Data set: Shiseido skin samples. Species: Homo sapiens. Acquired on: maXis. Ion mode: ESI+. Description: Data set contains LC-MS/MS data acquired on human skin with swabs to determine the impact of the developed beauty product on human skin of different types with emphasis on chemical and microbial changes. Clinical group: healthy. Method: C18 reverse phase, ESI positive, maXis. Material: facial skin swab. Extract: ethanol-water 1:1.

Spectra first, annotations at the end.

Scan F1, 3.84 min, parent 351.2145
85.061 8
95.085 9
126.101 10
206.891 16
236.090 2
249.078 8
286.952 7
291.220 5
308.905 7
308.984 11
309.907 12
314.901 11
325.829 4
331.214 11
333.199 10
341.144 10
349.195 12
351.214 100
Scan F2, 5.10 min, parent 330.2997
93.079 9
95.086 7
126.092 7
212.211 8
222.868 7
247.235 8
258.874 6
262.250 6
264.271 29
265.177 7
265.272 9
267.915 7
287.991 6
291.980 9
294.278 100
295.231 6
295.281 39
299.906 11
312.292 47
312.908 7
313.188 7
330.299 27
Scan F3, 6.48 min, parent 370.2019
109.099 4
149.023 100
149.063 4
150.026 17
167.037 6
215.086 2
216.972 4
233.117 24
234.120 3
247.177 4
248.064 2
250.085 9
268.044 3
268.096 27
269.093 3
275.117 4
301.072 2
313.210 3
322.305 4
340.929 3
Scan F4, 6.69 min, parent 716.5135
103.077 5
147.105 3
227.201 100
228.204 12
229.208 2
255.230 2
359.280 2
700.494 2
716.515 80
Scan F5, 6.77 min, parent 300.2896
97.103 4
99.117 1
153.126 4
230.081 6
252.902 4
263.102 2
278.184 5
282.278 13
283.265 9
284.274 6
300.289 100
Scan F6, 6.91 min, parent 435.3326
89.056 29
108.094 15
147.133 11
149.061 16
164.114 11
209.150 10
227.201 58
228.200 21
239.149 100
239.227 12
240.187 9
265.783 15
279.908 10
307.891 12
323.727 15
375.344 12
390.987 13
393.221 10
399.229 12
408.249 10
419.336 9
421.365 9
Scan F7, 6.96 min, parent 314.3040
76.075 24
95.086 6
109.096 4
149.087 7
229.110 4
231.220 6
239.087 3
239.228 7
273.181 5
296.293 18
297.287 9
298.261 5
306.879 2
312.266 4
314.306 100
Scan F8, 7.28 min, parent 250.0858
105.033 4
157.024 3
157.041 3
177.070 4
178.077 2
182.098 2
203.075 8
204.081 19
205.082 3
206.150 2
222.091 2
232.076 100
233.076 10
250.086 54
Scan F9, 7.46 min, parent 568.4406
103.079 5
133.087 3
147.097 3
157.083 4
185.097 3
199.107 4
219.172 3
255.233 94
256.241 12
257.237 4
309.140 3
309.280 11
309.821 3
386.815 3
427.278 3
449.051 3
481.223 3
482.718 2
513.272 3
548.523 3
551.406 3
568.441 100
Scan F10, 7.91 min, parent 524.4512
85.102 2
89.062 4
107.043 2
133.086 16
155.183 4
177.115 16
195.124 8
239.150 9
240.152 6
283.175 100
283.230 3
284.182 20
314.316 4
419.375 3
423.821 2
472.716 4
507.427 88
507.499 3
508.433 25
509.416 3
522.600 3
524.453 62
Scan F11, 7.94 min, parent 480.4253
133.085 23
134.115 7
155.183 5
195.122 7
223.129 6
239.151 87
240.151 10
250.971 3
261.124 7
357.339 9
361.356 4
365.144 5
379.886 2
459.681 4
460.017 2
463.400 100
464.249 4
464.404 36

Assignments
F1 (351.2145): No confident match or formula.
F2 (330.2997): Ion formula C19H40NO3+; adduct and structure open. (p = 0.91).
Fragment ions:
95.086 C7H11+
126.092 C7H12NO+
264.271 C18H34N+
294.278 C19H36NO+
312.292 C19H38NO2+
330.299 C19H40NO3+ (precursor)
F3 (370.2019): Ion formula C22H28NO4+; adduct and structure open. Class: Benzene and substituted derivatives. (p = 0.98).
Fragment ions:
109.099 C8H13+
149.023 C8H5O3+
233.117 C14H17O3+
268.096 C16H14NO3+
F4 (716.5135): Ion C35H74NO13+, likely [M+NH4]+ of C35H70O13; structure open. Class: Fatty Acyls. (p = 0.96).
Fragment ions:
103.077 C5H11O2+
227.201 C14H27O2+
716.515 C35H74NO13+ (precursor)
Possible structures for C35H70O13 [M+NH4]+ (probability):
CCCCCCCCCCCC(=O)OCCOCCOCCOCCOCCOCCOCCOCCOCCOCCOCCOC (0.48)
not listed (0.52)
F5 (300.2896): Ion formula C18H38NO2+; adduct and structure open.
Fragment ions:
99.117 C7H15+
153.126 C10H17O+
282.278 C18H36NO+
283.265 C18H35O2+
300.289 C18H38NO2+ (precursor)
F6 (435.3326): Ion formula C23H47O7+; adduct and structure open. Another ion of the same compound would help confirm this. (p = 0.92).
Fragment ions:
149.061 C9H9O2+
227.201 C14H27O2+
239.149 C10H23O6+
F7 (314.3040): Ion C19H40NO2+, likely [M+H]+ of C19H39NO2; structure open. (p = 0.95).
Fragment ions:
76.075 C3H10NO+
95.086 C7H11+
296.293 C19H38NO+
314.306 C19H40NO2+ (precursor)
Possible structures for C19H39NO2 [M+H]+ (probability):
R-Palmitoyl-(2-methyl) Ethanolamide, CCCCCCCCCCCCCCCC(=O)NCC(C)O (0.19)
N-(3-hydroxypropyl)hexadecanamide, CCCCCCCCCCCCCCCC(=O)NCCCO (0.04)
not listed (0.77)
F8 (250.0858): Ion formula C16H12NO2+; adduct and structure open.
Fragment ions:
204.081 C15H10N+
232.076 C16H10NO+
250.086 C16H12NO2+ (precursor)
F9 (568.4406): Ion C29H62NO9+, likely [M+NH4]+ of C29H58O9; structure open.
Fragment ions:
255.233 C16H31O2+
309.280 C20H37O2+
568.441 C29H62NO9+ (precursor)
Possible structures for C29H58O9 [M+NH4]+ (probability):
CCCCCCCCCCCCCC(=O)OCCOCCOCCOCCOCCOCCOCCOC (in silico) (0.21)
not listed (0.79)
F10 (524.4512): Ion C28H62NO7+, likely [M+NH4]+ of C28H58O7; structure open. Class: Organooxygen compounds.
Fragment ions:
195.124 C8H19O5+
239.150 C10H23O6+
283.175 C12H27O7+
507.427 C28H59O7+
524.453 C28H62NO7+ (precursor)
Possible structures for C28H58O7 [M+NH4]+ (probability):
CCCCCCCCCCCCCCCCOCCOCCOCCOCCOCCOCCO (0.52)
not listed (0.48)
F11 (480.4253): Ion C26H58NO6+, likely [M+NH4]+ of C26H54O6; structure open. Class: Organooxygen compounds. (p = 0.93).
Fragment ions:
195.122 C8H19O5+
463.400 C26H55O6+
Possible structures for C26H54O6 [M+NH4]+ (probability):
2-[2-[2-[2-(2-hexadecoxyethoxy)ethoxy]ethoxy]ethoxy]ethanol, CCCCCCCCCCCCCCCCOCCOCCOCCOCCOCCO (0.46)
not listed (0.54)
